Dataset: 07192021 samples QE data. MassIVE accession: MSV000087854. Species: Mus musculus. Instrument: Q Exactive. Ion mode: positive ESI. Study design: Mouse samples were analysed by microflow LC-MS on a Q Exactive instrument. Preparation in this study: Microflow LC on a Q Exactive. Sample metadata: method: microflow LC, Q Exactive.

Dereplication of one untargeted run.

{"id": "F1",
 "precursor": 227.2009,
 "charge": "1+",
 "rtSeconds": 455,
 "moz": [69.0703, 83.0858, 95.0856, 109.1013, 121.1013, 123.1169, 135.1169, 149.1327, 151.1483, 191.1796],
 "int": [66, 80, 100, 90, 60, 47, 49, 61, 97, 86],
 "label": ["C5H9+", "C6H11+", "C7H11+", "C8H13+", "C9H13+", "C9H15+", "", "C11H17+ loss of C3H10O2", "C11H19+ loss of C3H8O2", "C14H23+ loss of 2 H2O"]}
-> Composition C14H27O2+; not identified further.

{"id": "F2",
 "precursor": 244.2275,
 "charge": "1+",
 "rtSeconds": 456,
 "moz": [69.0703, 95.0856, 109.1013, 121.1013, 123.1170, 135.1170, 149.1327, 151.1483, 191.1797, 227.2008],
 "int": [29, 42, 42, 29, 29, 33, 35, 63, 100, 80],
 "label": ["C5H9+", "C7H11+", "C8H13+", "C9H13+", "C9H15+", "", "C11H17+ loss of C3H13NO2", "C11H19+ loss of C3H11NO2", "C14H23+ loss of 2 H2O + NH3", "C14H27O2+ loss of NH3"]}
-> Composition C14H30NO2+; not identified further.

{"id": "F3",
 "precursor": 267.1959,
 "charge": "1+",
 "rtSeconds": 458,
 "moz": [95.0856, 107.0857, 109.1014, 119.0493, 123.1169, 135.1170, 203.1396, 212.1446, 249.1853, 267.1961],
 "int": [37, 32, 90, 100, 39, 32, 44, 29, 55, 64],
 "label": ["C7H11+", "C8H11+", "C8H13+", "C8H7O+", "C9H15+", "C10H15+", "", "", "C16H25O2+ loss of H2O", "C16H27O3+ precursor"]}
-> Composition C16H27O3+; not identified further.

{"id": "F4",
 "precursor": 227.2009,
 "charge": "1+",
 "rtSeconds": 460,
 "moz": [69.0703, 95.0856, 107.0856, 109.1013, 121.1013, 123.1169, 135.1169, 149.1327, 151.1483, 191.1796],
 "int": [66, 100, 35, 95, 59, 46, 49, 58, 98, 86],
 "label": ["C5H9+", "C7H11+", "C8H11+", "C8H13+", "C9H13+", "C9H15+", "", "C11H17+ loss of C3H10O2", "C11H19+ loss of C3H8O2", "C14H23+ loss of 2 H2O"]}
-> Composition C14H27O2+; not identified further.

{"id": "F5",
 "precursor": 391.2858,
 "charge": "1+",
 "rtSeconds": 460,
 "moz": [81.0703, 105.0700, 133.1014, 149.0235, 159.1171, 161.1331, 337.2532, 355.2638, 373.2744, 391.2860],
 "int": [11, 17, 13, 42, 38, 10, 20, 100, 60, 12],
 "label": ["C6H9+", "C8H9+", "C10H13+", "C8H5O3+", "C12H15+", "C12H17+", "C24H33O+ loss of 3 H2O", "C24H35O2+ loss of 2 H2O", "C24H37O3+ loss of H2O", "C24H39O4+ precursor"]}
-> Composition C24H39O4+; not identified further.

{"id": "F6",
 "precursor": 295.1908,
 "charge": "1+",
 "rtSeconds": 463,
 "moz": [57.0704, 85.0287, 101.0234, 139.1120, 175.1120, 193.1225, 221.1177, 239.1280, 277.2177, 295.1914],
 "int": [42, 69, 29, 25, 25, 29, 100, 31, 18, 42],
 "label": ["C4H9+", "C4H5O2+", "C4H5O3+", "C9H15O+", "C12H15O+", "C12H17O2+", "C13H17O3+ loss of C4H10O", "C13H19O4+ loss of C4H8", "", "C17H27O4+ precursor"]}
-> Ion C17H27O4+, likely [M+H]+ of C17H26O4; structure open.

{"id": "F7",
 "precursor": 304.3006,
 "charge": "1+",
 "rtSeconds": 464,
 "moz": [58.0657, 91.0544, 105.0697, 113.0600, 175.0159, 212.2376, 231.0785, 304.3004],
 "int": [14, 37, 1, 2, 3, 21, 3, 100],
 "label": ["C3H8N+", "C7H7+", "", "", "", "C14H30N+ loss of C7H8", "", "C21H38N+ precursor"]}
-> Benzododecinium, CCCCCCCCCCCC[N+](C)(C)Cc1ccccc1 or a close isomer (C21H38N, [M]+).
Candidates for C21H38N [M]+, with the chance of each: Benzododecinium, CCCCCCCCCCCC[N+](C)(C)Cc1ccccc1: 95%; something else: 5%

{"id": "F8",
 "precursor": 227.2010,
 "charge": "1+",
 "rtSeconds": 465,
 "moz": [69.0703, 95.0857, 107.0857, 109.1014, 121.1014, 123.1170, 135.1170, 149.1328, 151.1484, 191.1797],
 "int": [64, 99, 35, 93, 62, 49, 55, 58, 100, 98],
 "label": ["C5H9+", "C7H11+", "C8H11+", "C8H13+", "C9H13+", "C9H15+", "", "C11H17+ loss of C3H10O2", "C11H19+ loss of C3H8O2", "C14H23+ loss of 2 H2O"]}
-> Composition C14H27O2+; not identified further.

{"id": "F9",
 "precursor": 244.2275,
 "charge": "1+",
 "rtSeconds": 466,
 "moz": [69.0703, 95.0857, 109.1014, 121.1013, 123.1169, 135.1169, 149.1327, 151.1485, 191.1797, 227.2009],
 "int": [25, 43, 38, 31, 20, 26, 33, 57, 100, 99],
 "label": ["C5H9+", "C7H11+", "C8H13+", "C9H13+", "C9H15+", "", "C11H17+ loss of C3H13NO2", "C11H19+ loss of C3H11NO2", "C14H23+ loss of 2 H2O + NH3", "C14H27O2+ loss of NH3"]}
-> Composition C14H30NO2+; not identified further.

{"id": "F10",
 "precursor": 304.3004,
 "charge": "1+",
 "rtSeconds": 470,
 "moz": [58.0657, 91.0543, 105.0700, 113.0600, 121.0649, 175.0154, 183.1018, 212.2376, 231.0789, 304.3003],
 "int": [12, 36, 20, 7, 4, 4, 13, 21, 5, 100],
 "label": ["C3H8N+", "C7H7+", "C8H9+", "", "", "", "", "C14H30N+ loss of C7H8", "", "C21H38N+ precursor"]}
-> Composition C21H38N+; not identified further.

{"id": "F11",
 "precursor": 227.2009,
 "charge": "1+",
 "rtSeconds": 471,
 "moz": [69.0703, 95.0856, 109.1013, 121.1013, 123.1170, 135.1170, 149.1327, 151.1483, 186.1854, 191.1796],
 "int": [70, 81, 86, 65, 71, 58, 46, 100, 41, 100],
 "label": ["C5H9+", "C7H11+", "C8H13+", "C9H13+", "C9H15+", "", "C11H17+ loss of C3H10O2", "C11H19+ loss of C3H8O2", "", "C14H23+ loss of 2 H2O"]}
-> Composition C14H27O2+; not identified further.

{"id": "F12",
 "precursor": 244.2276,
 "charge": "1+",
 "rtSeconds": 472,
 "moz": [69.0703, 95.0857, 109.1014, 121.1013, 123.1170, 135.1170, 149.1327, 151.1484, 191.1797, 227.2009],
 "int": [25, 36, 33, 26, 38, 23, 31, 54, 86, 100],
 "label": ["C5H9+", "C7H11+", "C8H13+", "C9H13+", "C9H15+", "", "C11H17+ loss of C3H13NO2", "C11H19+ loss of C3H11NO2", "C14H23+ loss of 2 H2O + NH3", "C14H27O2+ loss of NH3"]}
-> Composition C14H30NO2+; not identified further.

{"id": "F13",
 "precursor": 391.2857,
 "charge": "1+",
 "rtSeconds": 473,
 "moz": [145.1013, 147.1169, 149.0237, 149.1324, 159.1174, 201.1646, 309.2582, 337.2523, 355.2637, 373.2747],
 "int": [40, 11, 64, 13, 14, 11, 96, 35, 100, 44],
 "label": ["C11H13+", "C11H15+", "C8H5O3+", "C11H17+", "C12H15+", "C15H21+", "C23H33+ loss of CH6O4", "C24H33O+ loss of 3 H2O", "C24H35O2+ loss of 2 H2O", "C24H37O3+ loss of H2O"]}
-> [M+H]+, C24H38O4, O=C(O)CCC(C)C1CCC2C3CCC4CC(O)CCC4(C)C3CC(=O)C12C, 12-Ketolithocholic acid [level 2]

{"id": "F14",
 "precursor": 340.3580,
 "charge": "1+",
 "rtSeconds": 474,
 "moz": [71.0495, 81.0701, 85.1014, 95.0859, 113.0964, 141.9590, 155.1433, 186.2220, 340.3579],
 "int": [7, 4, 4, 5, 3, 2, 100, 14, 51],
 "label": ["C4H7O+", "", "C6H13+", "C7H11+", "", "", "C10H19O+", "C12H28N+", "C22H46NO+ precursor"]}
-> Composition C22H46NO+; not identified further.

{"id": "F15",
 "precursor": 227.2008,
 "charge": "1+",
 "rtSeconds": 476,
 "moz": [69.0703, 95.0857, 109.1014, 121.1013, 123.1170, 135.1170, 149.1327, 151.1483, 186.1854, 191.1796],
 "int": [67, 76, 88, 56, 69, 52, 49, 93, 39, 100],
 "label": ["C5H9+", "C7H11+", "C8H13+", "C9H13+", "C9H15+", "", "C11H17+ loss of C3H10O2", "C11H19+ loss of C3H8O2", "", "C14H23+ loss of 2 H2O"]}
-> Composition C14H27O2+; not identified further.

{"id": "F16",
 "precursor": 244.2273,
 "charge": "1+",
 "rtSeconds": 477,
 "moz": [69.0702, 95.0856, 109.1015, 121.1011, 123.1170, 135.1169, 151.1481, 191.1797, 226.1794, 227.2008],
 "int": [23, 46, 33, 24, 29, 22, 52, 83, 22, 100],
 "label": ["C5H9+", "C7H11+", "C8H13+", "C9H13+", "C9H15+", "", "C11H19+ loss of C3H11NO2", "C14H23+ loss of 2 H2O + NH3", "", "C14H27O2+ loss of NH3"]}
-> Composition C14H30NO2+; not identified further.

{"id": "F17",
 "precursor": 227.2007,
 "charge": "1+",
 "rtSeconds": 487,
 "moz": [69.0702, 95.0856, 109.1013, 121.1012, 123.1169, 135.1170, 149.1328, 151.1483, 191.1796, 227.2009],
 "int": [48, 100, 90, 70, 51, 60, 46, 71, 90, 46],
 "label": ["C5H9+", "C7H11+", "C8H13+", "C9H13+", "C9H15+", "", "C11H17+ loss of C3H10O2", "C11H19+ loss of C3H8O2", "C14H23+ loss of 2 H2O", "C14H27O2+ precursor"]}
-> Ion C14H27O2+, likely [M+H]+ of C14H26O2; structure open.

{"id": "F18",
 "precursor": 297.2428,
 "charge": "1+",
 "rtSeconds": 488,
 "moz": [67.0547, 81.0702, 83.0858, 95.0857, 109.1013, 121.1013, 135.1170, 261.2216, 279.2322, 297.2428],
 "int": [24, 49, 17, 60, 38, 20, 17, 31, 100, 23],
 "label": ["C5H7+", "C6H9+", "C6H11+", "C7H11+", "C8H13+", "C9H13+", "C10H15+", "C18H29O+ loss of 2 H2O", "C18H31O2+ loss of H2O", "C18H33O3+ precursor"]}
-> Composition C18H33O3+; not identified further.

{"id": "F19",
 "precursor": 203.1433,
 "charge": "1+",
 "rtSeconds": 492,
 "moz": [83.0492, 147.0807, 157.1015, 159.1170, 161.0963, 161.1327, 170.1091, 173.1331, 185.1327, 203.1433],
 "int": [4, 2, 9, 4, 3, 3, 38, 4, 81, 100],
 "label": ["C5H7O+", "", "C12H13+ loss of C2H6O", "C12H15+ loss of C2H4O", "", "C12H17+ loss of C2H2O", "C13H14+•", "C13H17+ loss of CH2O", "C14H17+ loss of H2O", "C14H19O+ precursor"]}
-> Composition C14H19O+; not identified further.

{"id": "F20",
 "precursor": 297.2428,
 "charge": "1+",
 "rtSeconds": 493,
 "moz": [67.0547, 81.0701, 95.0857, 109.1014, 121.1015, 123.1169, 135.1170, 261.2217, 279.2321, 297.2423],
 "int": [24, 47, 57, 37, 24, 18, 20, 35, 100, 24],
 "label": ["C5H7+", "C6H9+", "C7H11+", "C8H13+", "C9H13+", "C9H15+", "C10H15+", "C18H29O+ loss of 2 H2O", "C18H31O2+ loss of H2O", "C18H33O3+ precursor"]}
-> Composition C18H33O3+; not identified further.

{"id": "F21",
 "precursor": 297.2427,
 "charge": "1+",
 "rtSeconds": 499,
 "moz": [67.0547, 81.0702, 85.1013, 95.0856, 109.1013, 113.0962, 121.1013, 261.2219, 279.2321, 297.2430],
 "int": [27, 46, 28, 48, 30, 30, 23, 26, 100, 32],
 "label": ["C5H7+", "C6H9+", "C6H13+", "C7H11+", "C8H13+", "C7H13O+", "C9H13+", "C18H29O+ loss of 2 H2O", "C18H31O2+ loss of H2O", "C18H33O3+ precursor"]}
-> Composition C18H33O3+; not identified further.

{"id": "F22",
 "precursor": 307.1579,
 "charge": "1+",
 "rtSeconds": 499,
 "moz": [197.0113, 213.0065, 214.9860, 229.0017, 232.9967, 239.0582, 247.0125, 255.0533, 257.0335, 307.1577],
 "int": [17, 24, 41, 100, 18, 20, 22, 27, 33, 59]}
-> Unassigned.

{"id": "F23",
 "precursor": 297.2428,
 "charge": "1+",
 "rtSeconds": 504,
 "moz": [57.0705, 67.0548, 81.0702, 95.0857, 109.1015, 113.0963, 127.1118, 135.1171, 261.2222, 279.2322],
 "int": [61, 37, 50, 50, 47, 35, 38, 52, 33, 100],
 "label": ["C4H9+", "C5H7+", "C6H9+", "C7H11+", "C8H13+", "C7H13O+", "C8H15O+", "C10H15+", "C18H29O+ loss of 2 H2O", "C18H31O2+ loss of H2O"]}
-> Composition C18H33O3+; not identified further.

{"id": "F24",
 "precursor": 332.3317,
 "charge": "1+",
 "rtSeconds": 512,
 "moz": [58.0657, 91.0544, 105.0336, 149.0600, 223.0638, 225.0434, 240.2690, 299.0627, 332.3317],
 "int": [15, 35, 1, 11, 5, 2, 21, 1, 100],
 "label": ["C3H8N+", "C7H7+", "", "", "", "", "C16H34N+ loss of C7H8", "", "C23H42N+ precursor"]}
-> Benzyl-dimethyl-tetradecylammonium, CCCCCCCCCCCCCC[N+](C)(C)Cc1ccccc1 or a close isomer (C23H42N, [M]+).
Candidates for C23H42N [M]+, with the chance of each: Benzyl-dimethyl-tetradecylammonium, CCCCCCCCCCCCCC[N+](C)(C)Cc1ccccc1: 94%; something else: 6%

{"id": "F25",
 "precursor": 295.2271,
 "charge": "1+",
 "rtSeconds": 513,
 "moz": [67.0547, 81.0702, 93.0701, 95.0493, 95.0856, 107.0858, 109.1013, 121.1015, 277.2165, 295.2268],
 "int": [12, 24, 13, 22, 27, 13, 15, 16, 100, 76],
 "label": ["C5H7+", "C6H9+", "C7H9+", "C6H7O+", "C7H11+", "C8H11+", "C8H13+", "C9H13+", "C18H29O2+ loss of H2O", "C18H31O3+ precursor"]}
-> Composition C18H31O3+; not identified further.

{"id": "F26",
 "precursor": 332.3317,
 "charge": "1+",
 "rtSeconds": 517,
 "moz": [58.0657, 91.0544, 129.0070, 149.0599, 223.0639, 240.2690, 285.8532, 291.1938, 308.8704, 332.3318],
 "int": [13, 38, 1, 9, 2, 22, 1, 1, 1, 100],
 "label": ["C3H8N+", "C7H7+", "", "", "", "C16H34N+ loss of C7H8", "", "", "", "C23H42N+ precursor"]}
-> Benzyl-dimethyl-tetradecylammonium, CCCCCCCCCCCCCC[N+](C)(C)Cc1ccccc1 or a close isomer (C23H42N, [M]+). Class: Benzene and substituted derivatives.
Candidates for C23H42N [M]+, with the chance of each: Benzyl-dimethyl-tetradecylammonium, CCCCCCCCCCCCCC[N+](C)(C)Cc1ccccc1: 94%; something else: 6%

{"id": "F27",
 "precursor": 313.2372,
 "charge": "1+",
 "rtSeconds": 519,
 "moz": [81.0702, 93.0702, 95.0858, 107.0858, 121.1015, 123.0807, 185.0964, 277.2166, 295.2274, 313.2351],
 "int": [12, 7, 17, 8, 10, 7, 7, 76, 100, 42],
 "label": ["C6H9+", "C7H9+", "C7H11+", "C8H11+", "C9H13+", "C8H11O+", "", "C18H29O2+ loss of 2 H2O", "C18H31O3+ loss of H2O", "C18H33O4+ precursor"]}
-> Ion C18H33O4+, likely [M+H]+ of C18H32O4; structure open.

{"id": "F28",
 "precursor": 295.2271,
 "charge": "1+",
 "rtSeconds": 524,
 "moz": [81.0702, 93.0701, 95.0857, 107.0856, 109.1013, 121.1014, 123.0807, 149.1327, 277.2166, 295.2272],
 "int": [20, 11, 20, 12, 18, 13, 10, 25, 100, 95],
 "label": ["C6H9+", "C7H9+", "C7H11+", "C8H11+", "C8H13+", "C9H13+", "C8H11O+", "C11H17+", "C18H29O2+ loss of H2O", "C18H31O3+ precursor"]}
-> Composition C18H31O3+; not identified further.

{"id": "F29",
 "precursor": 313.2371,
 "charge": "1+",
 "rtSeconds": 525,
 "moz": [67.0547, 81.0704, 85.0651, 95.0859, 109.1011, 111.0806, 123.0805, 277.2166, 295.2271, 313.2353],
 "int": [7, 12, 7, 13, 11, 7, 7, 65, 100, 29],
 "label": ["C5H7+", "C6H9+", "C5H9O+", "C7H11+", "C8H13+", "C7H11O+", "C8H11O+", "C18H29O2+ loss of 2 H2O", "C18H31O3+ loss of H2O", "C18H33O4+ precursor"]}
-> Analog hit: FA 18:2;O3 | [M+H-H2O]+ | delta +2.0157 | +H2. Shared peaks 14, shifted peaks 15. Ion formula C18H33O4+. The scaffold is a hypothesis.

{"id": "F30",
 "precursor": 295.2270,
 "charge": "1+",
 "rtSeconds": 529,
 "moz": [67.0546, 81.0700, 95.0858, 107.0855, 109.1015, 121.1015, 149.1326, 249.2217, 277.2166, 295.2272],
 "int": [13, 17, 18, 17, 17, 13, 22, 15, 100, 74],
 "label": ["C5H7+", "C6H9+", "C7H11+", "C8H11+", "C8H13+", "C9H13+", "C11H17+", "C17H29O+ loss of CH2O2", "C18H29O2+ loss of H2O", "C18H31O3+ precursor"]}
-> Composition C18H31O3+; not identified further.

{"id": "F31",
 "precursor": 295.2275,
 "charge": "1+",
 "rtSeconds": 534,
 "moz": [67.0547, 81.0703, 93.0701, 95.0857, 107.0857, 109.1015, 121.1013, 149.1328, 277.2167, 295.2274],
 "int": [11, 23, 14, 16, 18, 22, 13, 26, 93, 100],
 "label": ["C5H7+", "C6H9+", "C7H9+", "C7H11+", "C8H11+", "C8H13+", "C9H13+", "C11H17+", "C18H29O2+ loss of H2O", "C18H31O3+ precursor"]}
-> Composition C18H31O3+; not identified further.

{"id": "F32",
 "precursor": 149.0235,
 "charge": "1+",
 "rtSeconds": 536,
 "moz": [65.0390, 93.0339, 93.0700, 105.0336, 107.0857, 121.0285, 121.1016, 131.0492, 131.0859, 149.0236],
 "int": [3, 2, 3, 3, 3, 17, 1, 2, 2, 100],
 "label": ["C5H5+ loss of C3O3", "C6H5O+ loss of C2O2", "", "C7H5O+ loss of CO2", "", "C7H5O2+ loss of CO", "", "", "", "C8H5O3+ precursor"]}
-> Composition C8H5O3+; not identified further.

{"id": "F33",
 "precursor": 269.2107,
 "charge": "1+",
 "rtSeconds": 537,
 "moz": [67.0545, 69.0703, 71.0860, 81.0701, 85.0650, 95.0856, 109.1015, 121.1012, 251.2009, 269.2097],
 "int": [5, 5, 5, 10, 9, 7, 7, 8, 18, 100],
 "label": ["C5H7+", "C5H9+", "C5H11+", "C6H9+", "C5H9O+", "C7H11+", "C8H13+", "C9H13+", "C16H27O2+ loss of H2O", "C16H29O3+ precursor"]}
-> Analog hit: 8-hydroxy-8-(3-octyloxiran-2-yl)octanoic acid | CCCCCCCCC1OC1C(O)CCCCCCC(=O)O | [M+H-H2O]+ | delta -28.0313 | -C2H4. 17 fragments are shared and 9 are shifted. That gives C16H29O3+. The scaffold is a hypothesis.

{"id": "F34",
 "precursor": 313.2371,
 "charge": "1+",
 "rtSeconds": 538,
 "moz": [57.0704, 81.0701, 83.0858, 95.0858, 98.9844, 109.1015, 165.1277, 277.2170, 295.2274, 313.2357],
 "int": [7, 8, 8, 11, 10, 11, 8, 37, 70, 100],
 "label": ["C4H9+", "C6H9+", "C6H11+", "C7H11+", "", "C8H13+", "C11H17O+", "C18H29O2+ loss of 2 H2O", "C18H31O3+ loss of H2O", "C18H33O4+ precursor"]}
-> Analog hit: FA 18:2;O3 | [M+H-H2O]+ | delta +2.0157 | +H2. 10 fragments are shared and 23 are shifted. Ion formula C18H33O4+. Treat the relationship as a lead only.

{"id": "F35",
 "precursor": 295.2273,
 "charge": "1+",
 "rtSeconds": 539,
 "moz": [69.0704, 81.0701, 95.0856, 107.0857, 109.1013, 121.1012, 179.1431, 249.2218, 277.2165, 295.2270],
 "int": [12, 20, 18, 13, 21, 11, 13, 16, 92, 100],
 "label": ["C5H9+", "C6H9+", "C7H11+", "C8H11+", "C8H13+", "C9H13+", "C12H19O+", "C17H29O+ loss of CH2O2", "C18H29O2+ loss of H2O", "C18H31O3+ precursor"]}
-> Composition C18H31O3+; not identified further.

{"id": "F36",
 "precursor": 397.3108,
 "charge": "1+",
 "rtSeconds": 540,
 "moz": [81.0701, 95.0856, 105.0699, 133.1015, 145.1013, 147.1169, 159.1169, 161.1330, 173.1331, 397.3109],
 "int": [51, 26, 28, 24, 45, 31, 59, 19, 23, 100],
 "label": ["C6H9+", "C7H11+", "C8H9+", "C10H13+", "C11H13+", "C11H15+", "C12H15+", "C12H17+", "C13H17+", "C27H41O2+ precursor"]}
-> Composition C27H41O2+; not identified further.
Candidates, with the chance of each: 3beta,7alpha-Dihydroxy-5-cholestenoate, CC(CCCC(C)C1CCC2C3C(O)C=C4CC(O)CCC4(C)C3CCC12C)C(=O)O as [M+H-2H2O]+: 22%; CC(CCCC(C)C1CCC2C3C=CC4=CC(O)CCC4(C)C3CCC12C)C(=O)O as [M+H-H2O]+: 4%; 3beta,4beta-dihydroxycholest-5-en-26-oate, CC(CCCC(C)C1CCC2C3CC=C4C(O)C(O)CCC4(C)C3CCC12C)C(=O)O as [M+H-2H2O]+: 4%; something else: 70%

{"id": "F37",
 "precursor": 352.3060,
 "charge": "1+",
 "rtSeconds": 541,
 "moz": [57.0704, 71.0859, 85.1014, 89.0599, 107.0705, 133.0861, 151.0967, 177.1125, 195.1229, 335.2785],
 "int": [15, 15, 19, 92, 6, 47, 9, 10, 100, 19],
 "label": ["C4H9+", "C5H11+", "C6H13+", "", "C4H11O3+", "", "C6H15O4+", "", "C8H19O5+", "C18H39O5+ loss of NH3"]}
-> Ion C18H42NO5+, likely [M+NH4]+ of C18H38O5; structure open.
Candidates for C18H38O5 [M+NH4]+, with the chance of each: 2-[2-[2-(2-decoxyethoxy)ethoxy]ethoxy]ethanol, CCCCCCCCCCOCCOCCOCCOCCO: 37%; 2-[2-[2-[2-(8-methylnonoxy)ethoxy]ethoxy]ethoxy]ethanol, CC(C)CCCCCCCOCCOCCOCCOCCO: 5%; something else: 58%

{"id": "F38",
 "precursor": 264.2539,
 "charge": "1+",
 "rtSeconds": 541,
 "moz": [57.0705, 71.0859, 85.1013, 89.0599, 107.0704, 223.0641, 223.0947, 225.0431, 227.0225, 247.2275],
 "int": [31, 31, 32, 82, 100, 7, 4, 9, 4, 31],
 "label": ["C4H9+", "C5H11+", "C6H13+", "", "C4H11O3+", "", "", "", "", "C14H31O3+ loss of NH3"]}
-> Ion C14H34NO3+, likely [M+NH4]+ of C14H30O3; structure open.
Candidates for C14H30O3 [M+NH4]+, with the chance of each: 2-(2-decoxyethoxy)ethanol, CCCCCCCCCCOCCOCCO: 24%; 2-[2-(8-methylnonoxy)ethoxy]ethanol, CC(C)CCCCCCCOCCOCCO: 8%; 2-[2-(7-methylnonoxy)ethoxy]ethanol, CCC(C)CCCCCCOCCOCCO: 4%; something else: 64%
